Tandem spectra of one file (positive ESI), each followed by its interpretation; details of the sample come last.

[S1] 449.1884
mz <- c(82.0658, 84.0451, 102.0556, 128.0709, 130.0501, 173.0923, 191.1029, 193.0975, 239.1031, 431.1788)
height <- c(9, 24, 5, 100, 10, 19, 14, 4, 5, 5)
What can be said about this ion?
Likely formula C17H28N4O10 ([M+H]+, ion C17H29N4O10+). Likely class: Carboxylic acids and derivatives. (p = 1.00). Elutes at 60 s.
Structure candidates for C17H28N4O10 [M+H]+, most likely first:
- 0.11 NC(CCCC(NC(=O)CCC(NC(=O)C(N)CCC(=O)O)C(=O)O)C(=O)O)C(=O)O (in silico)
- 0.07 NC(CCCC(NC(=O)CCC(NC(=O)CCC(N)C(=O)O)C(=O)O)C(=O)O)C(=O)O (in silico)
- 0.82 not listed

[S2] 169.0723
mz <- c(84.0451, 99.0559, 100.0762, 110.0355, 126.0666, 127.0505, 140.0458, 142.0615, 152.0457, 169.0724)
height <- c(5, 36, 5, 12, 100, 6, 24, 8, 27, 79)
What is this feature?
Composition C6H9N4O2+; not identified further. (p = 0.99). Elutes at 61 s.

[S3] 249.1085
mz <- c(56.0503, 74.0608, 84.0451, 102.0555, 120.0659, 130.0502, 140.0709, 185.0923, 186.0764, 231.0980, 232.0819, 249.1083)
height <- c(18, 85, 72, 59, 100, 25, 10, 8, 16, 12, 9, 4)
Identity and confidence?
Composition C9H17N2O6+; not identified further. Likely class: Carboxylic acids and derivatives. (p = 1.00). Elutes at 61 s.

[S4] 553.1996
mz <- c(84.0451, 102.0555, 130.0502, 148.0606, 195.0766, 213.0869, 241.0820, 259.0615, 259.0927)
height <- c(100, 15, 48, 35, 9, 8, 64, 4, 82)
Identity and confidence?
Composition C20H33N4O14+; not identified further. (p = 0.99). Elutes at 61 s.

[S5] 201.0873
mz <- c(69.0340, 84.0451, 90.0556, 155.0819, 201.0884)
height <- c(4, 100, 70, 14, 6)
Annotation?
Composition C8H13N2O4+; not identified further. Likely class: Carboxylic acids and derivatives. (p = 1.00). Elutes at 62 s.

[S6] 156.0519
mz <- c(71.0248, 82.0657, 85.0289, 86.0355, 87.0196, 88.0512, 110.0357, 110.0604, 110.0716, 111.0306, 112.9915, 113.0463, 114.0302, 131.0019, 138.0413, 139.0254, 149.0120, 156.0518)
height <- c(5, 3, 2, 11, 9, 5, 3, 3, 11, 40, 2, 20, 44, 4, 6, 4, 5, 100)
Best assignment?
Likely formula C4H5N5O2 ([M+H]+, ion C4H6N5O2+). (p = 0.97). Elutes at 63 s.
Structure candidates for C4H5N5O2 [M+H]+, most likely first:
- 0.45 2,4-diamino-5-nitroso-1H-pyrimidin-6-one, Nc1nc(N)c(N=O)c(=O)[nH]1
- 0.08 Nc1nc(O)nc(NC=O)n1 (in silico)
- 0.04 4-amino-6-oxo-1H-1,3,5-triazine-2-carboxamide, NC(=O)c1nc(N)nc(=O)[nH]1
- 0.03 1-(2,5-dioxoimidazolidin-4-ylidene)guanidine, N=C(N)N=C1NC(=O)NC1=O
- 0.40 not listed

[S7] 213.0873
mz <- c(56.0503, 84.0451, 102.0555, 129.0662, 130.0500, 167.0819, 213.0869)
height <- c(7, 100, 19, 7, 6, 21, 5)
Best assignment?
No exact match. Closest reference: Pyroglutamylglycine, O=C(O)CNC(=O)C1CCC(=O)N1 ([M+H]+ 187.0713), shifted by +26.0157 (+C2H2). So [M+H]+ of C9H12N2O4. Most simply C2H2 more (two carbons and a double bond), position undetermined. Treat the relationship as a lead only. Elutes at 64 s.

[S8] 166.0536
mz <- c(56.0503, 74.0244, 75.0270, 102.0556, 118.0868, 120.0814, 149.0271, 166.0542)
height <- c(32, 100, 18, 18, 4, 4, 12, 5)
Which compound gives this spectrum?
Neutral formula C5H11NO3S ([M+H]+); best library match Methionine sulfoxide, SMILES CS(=O)CCC(N)C(=O)O. (Organic acids and derivatives > Carboxylic acids and derivatives). Elutes at 64 s.

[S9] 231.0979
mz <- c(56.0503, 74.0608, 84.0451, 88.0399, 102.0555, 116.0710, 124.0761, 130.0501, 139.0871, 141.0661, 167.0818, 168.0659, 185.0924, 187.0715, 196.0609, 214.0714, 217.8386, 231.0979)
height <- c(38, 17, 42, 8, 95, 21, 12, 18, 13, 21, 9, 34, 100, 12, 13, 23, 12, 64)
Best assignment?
Composition C9H15N2O5+; not identified further. Likely class: Carboxylic acids and derivatives. (p = 0.99). Elutes at 65 s.

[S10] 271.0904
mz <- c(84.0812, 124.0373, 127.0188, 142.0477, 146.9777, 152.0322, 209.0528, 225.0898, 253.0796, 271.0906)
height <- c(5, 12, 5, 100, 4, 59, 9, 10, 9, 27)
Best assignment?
Likely formula C9H16N2O6 ([M+Na]+, ion C9H16N2NaO6+). Likely class: Carboxylic acids and derivatives. (p = 0.97). Elutes at 66 s.
Structure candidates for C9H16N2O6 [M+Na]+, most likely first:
- 0.18 gamma-glutamylthreonine, CC(O)C(NC(=O)CCC(N)C(=O)O)C(=O)O
- 0.04 Glu-Thr, CC(O)C(NC(=O)C(N)CCC(=O)O)C(=O)O
- 0.78 not listed

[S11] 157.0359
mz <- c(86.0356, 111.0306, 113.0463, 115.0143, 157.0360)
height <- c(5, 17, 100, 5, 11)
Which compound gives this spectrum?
Likely formula C4H4N4O3 ([M+H]+, ion C4H5N4O3+). (p = 0.99). Elutes at 66 s.
Structure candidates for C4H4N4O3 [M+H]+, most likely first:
- 0.28 4-amino-6-oxo-1H-1,3,5-triazine-2-carboxylic acid, Nc1nc(C(=O)O)[nH]c(=O)n1
- 0.06 3-amino-5-oxo-6H-1,2,4-triazine-6-carboxylic acid, NC1=NC(=O)C(C(=O)O)N=N1
- 0.66 not listed

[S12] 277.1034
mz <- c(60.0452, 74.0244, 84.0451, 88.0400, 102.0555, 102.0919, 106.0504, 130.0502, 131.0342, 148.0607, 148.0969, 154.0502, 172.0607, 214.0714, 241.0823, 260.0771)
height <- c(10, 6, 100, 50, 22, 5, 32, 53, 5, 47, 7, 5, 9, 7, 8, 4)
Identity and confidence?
Likely formula C10H16N2O7 ([M+H]+, ion C10H17N2O7+). Likely class: Carboxylic acids and derivatives. (p = 0.99). Elutes at 70 s.
Structure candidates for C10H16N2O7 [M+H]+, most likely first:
- 0.17 CC(=O)OCC(NC(=O)CCC(N)C(=O)O)C(=O)O (in silico)
- 0.83 not listed

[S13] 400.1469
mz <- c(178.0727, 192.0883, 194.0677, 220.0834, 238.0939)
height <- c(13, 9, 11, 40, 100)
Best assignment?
Likely formula C15H21N5O8 ([M+H]+, ion C15H22N5O8+). (p = 0.99). Elutes at 70 s.
Structure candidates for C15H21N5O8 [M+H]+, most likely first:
- 0.13 biopterin-a-glucoside, CC(OC1OC(CO)C(O)C(O)C1O)C(O)c1cnc2nc(N)[nH]c(=O)c2n1
- 0.87 not listed

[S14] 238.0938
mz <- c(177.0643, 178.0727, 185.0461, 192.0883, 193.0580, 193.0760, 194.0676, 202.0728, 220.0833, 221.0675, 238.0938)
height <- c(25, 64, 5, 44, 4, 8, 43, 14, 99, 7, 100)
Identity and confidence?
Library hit: Biopterin; C9H11N5O3; [M+H]+; OC(C)C(O)c1cnc2[nH]c(N)nc(=O)c2n1. Co-elutes with S13, which gives this ion as a fragment: possibly formed in the source. Elutes at 71 s.

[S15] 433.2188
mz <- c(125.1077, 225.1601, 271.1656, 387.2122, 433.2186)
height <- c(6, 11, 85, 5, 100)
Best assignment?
Likely formula C19H32N2O9 ([M+H]+, ion C19H33N2O9+). (p = 0.70). Elutes at 71 s.

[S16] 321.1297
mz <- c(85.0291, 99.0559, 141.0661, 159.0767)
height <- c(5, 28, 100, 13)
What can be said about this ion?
Likely formula C12H20N2O8 ([M+H]+, ion C12H21N2O8+). (p = 0.94). Elutes at 71 s.

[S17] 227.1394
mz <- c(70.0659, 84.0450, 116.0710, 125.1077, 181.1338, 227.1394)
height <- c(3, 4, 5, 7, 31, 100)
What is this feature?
Likely formula C11H18N2O3 ([M+H]+, ion C11H19N2O3+). Likely class: Carboxylic acids and derivatives. (p = 0.93). Elutes at 71 s.
Structure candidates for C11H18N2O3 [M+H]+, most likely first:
- 0.26 1-(piperidine-2-carbonyl)pyrrolidine-2-carboxylic acid, O=C(O)C1CCCN1C(=O)C1CCCCN1
- 0.74 not listed

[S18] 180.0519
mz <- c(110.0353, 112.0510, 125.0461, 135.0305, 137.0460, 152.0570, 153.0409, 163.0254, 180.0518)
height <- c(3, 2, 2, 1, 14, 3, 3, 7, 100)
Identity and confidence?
Composition C6H6N5O2+; not identified further. Likely class: Pteridines and derivatives. (p = 1.00). Elutes at 72 s.

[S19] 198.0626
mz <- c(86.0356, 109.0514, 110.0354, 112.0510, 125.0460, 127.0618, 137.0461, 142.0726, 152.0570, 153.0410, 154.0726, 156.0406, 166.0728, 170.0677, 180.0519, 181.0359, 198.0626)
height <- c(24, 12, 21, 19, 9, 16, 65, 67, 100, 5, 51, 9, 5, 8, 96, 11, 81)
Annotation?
Likely formula C6H7N5O3 ([M+H]+, ion C6H8N5O3+). (p = 0.82). Elutes at 72 s.
Structure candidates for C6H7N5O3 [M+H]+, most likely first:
- 0.10 CN1C(=O)NC2=NNC=NC2(O)C1=O
- 0.07 Nc1nc(=O)c2c([nH]1)NC(O)C(=O)N2 (in silico)
- 0.05 NC1=NC2=NCC(=O)NC2(O)C(=O)N1 (in silico)
- 0.78 not listed

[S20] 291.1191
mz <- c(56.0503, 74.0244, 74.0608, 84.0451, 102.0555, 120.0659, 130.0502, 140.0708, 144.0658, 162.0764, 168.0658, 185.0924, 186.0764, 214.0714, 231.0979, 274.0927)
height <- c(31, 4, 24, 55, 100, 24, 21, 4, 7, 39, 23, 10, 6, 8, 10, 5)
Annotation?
Likely formula C11H18N2O7 ([M+H]+, ion C11H19N2O7+). (p = 1.00). Elutes at 73 s.
Structure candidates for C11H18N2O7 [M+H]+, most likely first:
- 0.12 CC(=O)OCCC(NC(=O)CCC(N)C(=O)O)C(=O)O (in silico)
- 0.88 not listed

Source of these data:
Sample origin: Synechococcus elongatus
Instrument: Q Exactive HF
Genotype: wild type
Extract: 80% methanol
Treatment: CutA protein flow injection
Title: Native metabolomics of E.coli CutA with cell extracts of E.coli and S.elongatus WT and deltaCutA
